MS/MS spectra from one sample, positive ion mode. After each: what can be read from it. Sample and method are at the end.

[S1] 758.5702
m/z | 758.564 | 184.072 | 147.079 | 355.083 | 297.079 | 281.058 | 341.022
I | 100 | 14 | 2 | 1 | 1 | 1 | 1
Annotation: [M+H]+ of PC 34:2, C42H80NO8P (rule-based lipid annotation). Elutes at 398 s.
Assigned peaks: 184.072 C5H15NO4P+; 758.564 precursor

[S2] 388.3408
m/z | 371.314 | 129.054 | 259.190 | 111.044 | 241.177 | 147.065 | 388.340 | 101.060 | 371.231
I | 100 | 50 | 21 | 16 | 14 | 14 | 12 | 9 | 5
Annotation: The ion is C22H46NO4+. Class: Fatty Acyls. Elutes at 219 s.
Assigned peaks: 101.060 C5H9O2+; 111.044 C6H7O2+; 129.054 C6H9O3+; 147.065 C6H11O4+; 259.190 C14H27O4+; 371.314 C22H43O4+ loss of NH3; 388.340 precursor

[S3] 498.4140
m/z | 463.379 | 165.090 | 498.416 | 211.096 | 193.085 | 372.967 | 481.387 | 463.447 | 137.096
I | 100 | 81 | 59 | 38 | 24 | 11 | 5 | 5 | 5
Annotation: The ion is C29H56NO5+. Elutes at 344 s.
Assigned peaks: 137.096 C9H13O+; 165.090 C10H13O2+; 193.085 C11H13O3+; 211.096 C11H15O4+; 463.379 C29H51O4+ loss of H2O + NH3; 481.387 C29H53O5+ loss of NH3; 498.416 precursor

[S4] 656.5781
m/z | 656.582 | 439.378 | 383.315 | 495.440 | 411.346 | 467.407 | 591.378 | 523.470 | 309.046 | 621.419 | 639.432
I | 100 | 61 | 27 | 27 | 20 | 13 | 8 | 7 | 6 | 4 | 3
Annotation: triacylglycerol; TG 36:0; C39H74O6; [M+NH4]+. Elutes at 525 s.
Assigned peaks: 383.315 C23H43O4+; 411.346 C25H47O4+; 439.378 C27H51O4+; 467.407 C29H55O4+; 495.440 C31H59O4+; 523.470 C33H63O4+; 656.582 precursor

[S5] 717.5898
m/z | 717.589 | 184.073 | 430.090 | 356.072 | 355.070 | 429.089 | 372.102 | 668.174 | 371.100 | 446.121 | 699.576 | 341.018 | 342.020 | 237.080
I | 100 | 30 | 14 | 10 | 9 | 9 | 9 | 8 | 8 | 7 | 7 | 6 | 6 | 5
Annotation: SM 35:1;O2, C40H81N2O6P, [M+H]+; sphingomyelin by its class-specific fragments. Only the total of carbons and double bonds is known. Elutes at 358 s.
Assigned peaks: 184.073 C5H15NO4P+; 699.576 C40H80N2O5P+ loss of H2O; 717.589 precursor

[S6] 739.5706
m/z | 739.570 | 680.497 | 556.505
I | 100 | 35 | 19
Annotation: C40H81N2NaO6P+; most likely C40H81N2O6P as [M+Na]+. No structure assigned. Class: Sphingolipids. Elutes at 384 s.
Assigned peaks: 680.497 C37H72NNaO6P+ loss of C3H9N; 739.570 precursor

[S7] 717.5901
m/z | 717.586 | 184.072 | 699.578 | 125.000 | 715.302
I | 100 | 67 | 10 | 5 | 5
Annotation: Level 3: SM 35:1;O2 | C40H81N2O6P | [M+H]+. Elutes at 380 s.
Assigned peaks: 125.000 C2H6O4P+; 184.072 C5H15NO4P+; 699.578 C40H80N2O5P+ loss of H2O; 717.586 precursor

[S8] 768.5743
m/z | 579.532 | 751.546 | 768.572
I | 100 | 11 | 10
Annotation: C40H83NO10P+; most likely C40H79O10P as [M+NH4]+. No structure assigned. Class: Glycerophospholipids. Elutes at 377 s.
Assigned peaks: 579.532 C37H71O4+; 751.546 C40H80O10P+ loss of NH3; 768.572 precursor

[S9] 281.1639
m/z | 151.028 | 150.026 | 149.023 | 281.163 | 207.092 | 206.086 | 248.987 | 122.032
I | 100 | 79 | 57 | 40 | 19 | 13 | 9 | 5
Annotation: No annotation. Elutes at 51 s.

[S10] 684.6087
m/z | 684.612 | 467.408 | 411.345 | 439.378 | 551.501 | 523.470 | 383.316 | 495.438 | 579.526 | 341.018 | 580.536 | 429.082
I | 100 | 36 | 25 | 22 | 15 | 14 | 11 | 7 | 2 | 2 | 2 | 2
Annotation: triacylglycerol; TG 38:0; C41H78O6; [M+NH4]+. Elutes at 549 s.
Assigned peaks: 383.316 C23H43O4+; 411.345 C25H47O4+; 439.378 C27H51O4+; 467.408 C29H55O4+; 495.438 C31H59O4+; 523.470 C33H63O4+; 551.501 C35H67O4+; 684.612 precursor

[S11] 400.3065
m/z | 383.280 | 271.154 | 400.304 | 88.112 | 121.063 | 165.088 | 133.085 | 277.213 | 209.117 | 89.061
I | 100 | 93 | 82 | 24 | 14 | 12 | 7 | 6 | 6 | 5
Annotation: The ion is C22H42NO5+. Class: Benzene and substituted derivatives. Elutes at 75 s.
Assigned peaks: 209.117 C12H17O3+; 271.154 C14H23O5+; 383.280 C22H39O5+ loss of NH3; 400.304 precursor

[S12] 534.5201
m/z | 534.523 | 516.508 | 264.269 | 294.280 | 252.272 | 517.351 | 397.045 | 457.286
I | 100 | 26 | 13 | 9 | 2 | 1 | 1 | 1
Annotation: [M+H-H2O]+ of Cer 18:1;O2/17:0, C35H69NO3 (rule-based lipid annotation). Elutes at 511 s.
Assigned peaks: 264.269 C18H34N+; 294.280 C19H36NO+; 534.523 precursor

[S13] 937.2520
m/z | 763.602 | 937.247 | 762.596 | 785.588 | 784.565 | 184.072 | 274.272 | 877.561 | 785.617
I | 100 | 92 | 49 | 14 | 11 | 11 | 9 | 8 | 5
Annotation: Unassigned. Elutes at 454 s.

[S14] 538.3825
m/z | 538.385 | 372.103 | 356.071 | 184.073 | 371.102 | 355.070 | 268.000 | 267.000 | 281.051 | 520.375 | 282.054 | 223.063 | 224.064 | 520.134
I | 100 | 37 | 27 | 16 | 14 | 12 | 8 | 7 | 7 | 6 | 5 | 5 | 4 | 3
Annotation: lysophosphatidylcholine; LPC 19:0; C27H56NO7P; [M+H]+. Elutes at 179 s.
Assigned peaks: 184.073 C5H15NO4P+; 520.375 C27H55NO6P+ loss of H2O; 538.385 precursor

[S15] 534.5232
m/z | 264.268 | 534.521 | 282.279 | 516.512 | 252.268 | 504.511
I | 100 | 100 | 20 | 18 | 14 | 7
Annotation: The ion is C35H68NO2+. Class: Sphingolipids. Elutes at 428 s.
Assigned peaks: 252.268 C17H34N+; 264.268 C18H34N+; 282.279 C18H36NO+; 504.511 C34H66NO+ loss of CH2O; 516.512 C35H66NO+ loss of H2O; 534.521 precursor

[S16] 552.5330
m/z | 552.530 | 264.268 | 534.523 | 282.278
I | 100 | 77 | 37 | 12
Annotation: C35H70NO3+; most likely C35H69NO3 as [M+H]+. No structure assigned. Class: Sphingolipids. Elutes at 470 s.
Assigned peaks: 264.268 C18H34N+; 282.278 C18H36NO+; 534.523 C35H68NO2+ loss of H2O; 552.530 precursor

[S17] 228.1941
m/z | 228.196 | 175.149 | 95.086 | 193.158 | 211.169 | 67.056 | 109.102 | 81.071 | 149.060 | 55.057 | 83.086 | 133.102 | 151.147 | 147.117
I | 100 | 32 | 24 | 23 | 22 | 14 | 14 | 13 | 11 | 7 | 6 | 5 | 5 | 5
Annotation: The ion is C13H26NO2+. Class: Fatty Acyls. Elutes at 188 s.
Assigned peaks: 81.071 C6H9+; 83.086 C6H11+; 95.086 C7H11+; 147.117 C11H15+ loss of C2H11NO2; 175.149 C13H19+ loss of 2 H2O + NH3; 193.158 C13H21O+ loss of H2O + NH3; 211.169 C13H23O2+ loss of NH3; 228.196 precursor

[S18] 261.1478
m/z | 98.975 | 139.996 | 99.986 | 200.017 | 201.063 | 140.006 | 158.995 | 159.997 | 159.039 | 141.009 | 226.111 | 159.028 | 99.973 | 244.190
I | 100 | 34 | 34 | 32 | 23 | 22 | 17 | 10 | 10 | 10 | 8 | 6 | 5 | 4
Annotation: No confident match or formula. Elutes at 198 s.

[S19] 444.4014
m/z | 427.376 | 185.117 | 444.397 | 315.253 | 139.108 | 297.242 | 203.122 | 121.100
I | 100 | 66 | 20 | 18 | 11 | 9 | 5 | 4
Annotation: C26H54NO4+; most likely C26H50O4 as [M+NH4]+. No structure assigned. Class: Fatty Acyls. Elutes at 339 s.
Chance of each structure for C26H50O4 [M+NH4]+: Dioctyl sebacate, CCCCCCCCOC(=O)CCCCCCCCC(=O)OCCCCCCCC: 0.30; bis (2ethylhexyl) sebacate, CCCCC(CC)COC(=O)CCCCCCCCC(=O)OCC(CC)CCCC: 0.09; bis(6-methylheptyl) decanedioate, CC(C)CCCCCOC(=O)CCCCCCCCC(=O)OCCCCCC(C)C: 0.07; none of these: 0.54
Assigned peaks: 185.117 C10H17O3+; 315.253 C18H35O4+; 427.376 C26H51O4+ loss of NH3

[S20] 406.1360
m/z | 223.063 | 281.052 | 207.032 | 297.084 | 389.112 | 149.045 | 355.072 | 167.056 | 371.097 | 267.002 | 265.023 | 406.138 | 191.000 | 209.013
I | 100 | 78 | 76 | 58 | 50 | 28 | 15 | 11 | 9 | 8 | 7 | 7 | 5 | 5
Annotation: No annotation. Elutes at 90 s.

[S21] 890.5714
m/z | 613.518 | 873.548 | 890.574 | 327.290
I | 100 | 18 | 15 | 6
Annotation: C46H85NO13P+; most likely C46H81O13P as [M+NH4]+. No structure assigned. Class: Glycerophospholipids. Elutes at 330 s.
Assigned peaks: 327.290 C20H39O3+; 613.518 C40H69O4+; 873.548 C46H82O13P+ loss of NH3; 890.574 precursor

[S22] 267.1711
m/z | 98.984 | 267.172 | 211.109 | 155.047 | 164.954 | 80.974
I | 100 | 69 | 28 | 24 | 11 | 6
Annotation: C12H27O4P, seen as [M+H]+; assigned to Tributyl phosphate, CCCCOP(=O)(OCCCC)OCCCC. Class: Organic phosphoric acids and derivatives. Elutes at 70 s.
Chance of each structure for C12H27O4P [M+H]+: Tributyl phosphate, CCCCOP(=O)(OCCCC)OCCCC: 0.92; none of these: 0.08
Assigned peaks: 80.974 H2O3P+; 98.984 H4O4P+; 155.047 C4H12O4P+; 211.109 C8H20O4P+ (piece *OP(=O)(OCCCC)OCCCC); 267.172 precursor

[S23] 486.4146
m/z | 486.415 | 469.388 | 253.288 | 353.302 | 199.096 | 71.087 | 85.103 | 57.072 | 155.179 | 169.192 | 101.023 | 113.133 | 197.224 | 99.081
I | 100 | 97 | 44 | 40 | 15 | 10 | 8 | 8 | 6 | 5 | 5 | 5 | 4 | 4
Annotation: C28H56NO5+; most likely C28H52O5 as [M+NH4]+. No structure assigned. Elutes at 349 s.
Assigned peaks: 99.081 C6H11O+; 101.023 C4H5O3+; 113.133 C8H17+; 155.179 C11H23+; 199.096 C10H15O4+; 253.288 C18H37+; 469.388 C28H53O5+ loss of NH3; 486.415 precursor

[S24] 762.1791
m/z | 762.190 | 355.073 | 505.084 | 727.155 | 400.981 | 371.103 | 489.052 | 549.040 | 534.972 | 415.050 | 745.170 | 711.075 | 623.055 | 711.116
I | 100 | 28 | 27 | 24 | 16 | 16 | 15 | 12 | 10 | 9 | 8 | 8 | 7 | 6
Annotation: Unknown. Elutes at 351 s.

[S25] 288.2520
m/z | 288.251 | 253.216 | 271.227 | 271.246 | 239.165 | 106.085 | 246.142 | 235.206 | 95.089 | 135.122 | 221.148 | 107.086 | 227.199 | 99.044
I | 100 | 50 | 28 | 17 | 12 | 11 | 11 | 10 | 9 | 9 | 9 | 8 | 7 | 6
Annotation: The ion is C16H34NO3+. Elutes at 57 s.
Chance of each structure for C16H30O3 [M+NH4]+: 8-Oxohexadecanoic acid, CCCCCCCCC(=O)CCCCCCC(=O)O: 0.15; 10-keto palmitic acid, CCCCCCC(=O)CCCCCCCCC(=O)O: 0.10; none of these: 0.75
Assigned peaks: 99.044 C5H7O2+; 107.086 C8H11+; 227.199 C14H27O2+ loss of C2H7NO; 235.206 C16H27O+ loss of 2 H2O + NH3; 253.216 C16H29O2+ loss of H2O + NH3; 271.227 C16H31O3+ loss of NH3; 288.251 precursor

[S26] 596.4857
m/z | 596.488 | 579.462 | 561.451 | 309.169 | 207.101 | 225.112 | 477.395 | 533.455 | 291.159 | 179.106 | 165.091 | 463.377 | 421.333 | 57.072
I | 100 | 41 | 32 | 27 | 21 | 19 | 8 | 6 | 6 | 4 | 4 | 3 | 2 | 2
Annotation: Ion formula probably C35H66NO6+. Elutes at 384 s.
Assigned peaks: 165.091 C10H13O2+; 179.106 C11H15O2+; 207.101 C12H15O3+; 225.112 C12H17O4+; 291.159 C17H23O4+; 309.169 C17H25O5+; 421.333 C26H45O4+; 463.377 C29H51O4+; 533.455 C34H61O4+ loss of CH5NO2; 561.451 C35H61O5+ loss of H2O + NH3; 579.462 C35H63O6+ loss of NH3; 596.488 precursor

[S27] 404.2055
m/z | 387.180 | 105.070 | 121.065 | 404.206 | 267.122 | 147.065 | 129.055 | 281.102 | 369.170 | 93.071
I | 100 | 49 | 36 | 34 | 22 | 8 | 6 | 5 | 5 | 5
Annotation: C22H30NO6+; most likely C22H26O6 as [M+NH4]+. No structure assigned. Elutes at 31 s.
Chance of each structure for C22H26O6 [M+NH4]+: Cc1ccc(C2OC3COC(c4ccc(C)cc4)OC3C(C(O)CO)O2)cc1: 0.47; Cc1cccc(C2OC3COC(c4cccc(C)c4)OC3C(C(O)CO)O2)c1: 0.06; Cc1ccccc1C1OC2COC(c3ccccc3C)OC2C(C(O)CO)O1: 0.05; Cc1ccc(C2OCC(C3OC(c4ccc(C)cc4)OC3C(O)CO)O2)cc1: 0.04; none of these: 0.38
Assigned peaks: 105.070 C8H9+; 121.065 C8H9O+; 129.055 C6H9O3+; 147.065 C6H11O4+; 267.122 C14H19O5+; 281.102 C14H17O6+; 369.170 C22H25O5+ loss of H2O + NH3; 387.180 C22H27O6+ loss of NH3; 404.206 precursor

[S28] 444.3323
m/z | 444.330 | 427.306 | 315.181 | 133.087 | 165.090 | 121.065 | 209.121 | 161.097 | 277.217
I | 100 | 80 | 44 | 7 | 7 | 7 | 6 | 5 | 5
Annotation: The ion is C24H46NO6+. Class: Benzene and substituted derivatives. Elutes at 73 s.
Assigned peaks: 121.065 C8H9O+; 161.097 C11H13O+; 165.090 C10H13O2+; 315.181 C16H27O6+; 427.306 C24H43O6+ loss of NH3; 444.330 precursor

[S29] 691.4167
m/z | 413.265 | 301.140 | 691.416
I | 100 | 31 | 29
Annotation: The ion is C40H60NaO8+. Elutes at 557 s.
Assigned peaks: 301.140 C16H22NaO4+; 413.265 C24H38NaO4+; 691.416 precursor

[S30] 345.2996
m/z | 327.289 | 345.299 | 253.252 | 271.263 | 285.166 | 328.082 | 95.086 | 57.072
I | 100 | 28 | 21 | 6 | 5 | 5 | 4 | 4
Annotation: The ion is C20H41O4+. Class: Glycerolipids. Elutes at 193 s.
Assigned peaks: 95.086 C7H11+; 253.252 C17H33O+ loss of C3H8O3; 271.263 C17H35O2+ loss of C3H6O2; 327.289 C20H39O3+ loss of H2O; 345.299 precursor

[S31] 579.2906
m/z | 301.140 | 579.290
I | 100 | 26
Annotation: The ion is C32H44NaO8+. Elutes at 398 s.
Assigned peaks: 301.140 C16H22NaO4+; 579.290 precursor

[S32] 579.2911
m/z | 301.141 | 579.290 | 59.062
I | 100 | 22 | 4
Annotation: The ion is C32H44NaO8+. Elutes at 262 s.

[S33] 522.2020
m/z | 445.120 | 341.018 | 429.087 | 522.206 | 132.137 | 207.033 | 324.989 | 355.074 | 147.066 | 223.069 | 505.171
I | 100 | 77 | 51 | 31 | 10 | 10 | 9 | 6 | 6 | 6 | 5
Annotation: The ion is C18H36NO16+. Elutes at 255 s.
Assigned peaks: 132.137 C7H18NO+; 147.066 C6H11O4+; 324.989 C5H9O16+; 341.018 C6H13O16+; 445.120 C15H25O15+ loss of C3H11NO; 522.206 precursor

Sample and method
Method: QTOF positive mode
Run type: standard
Material: lipid standards
Title: Metabolomics Workbench ST000722 - GNPS - Metabolomics of Diapause in Aedes albopictus
Keywords: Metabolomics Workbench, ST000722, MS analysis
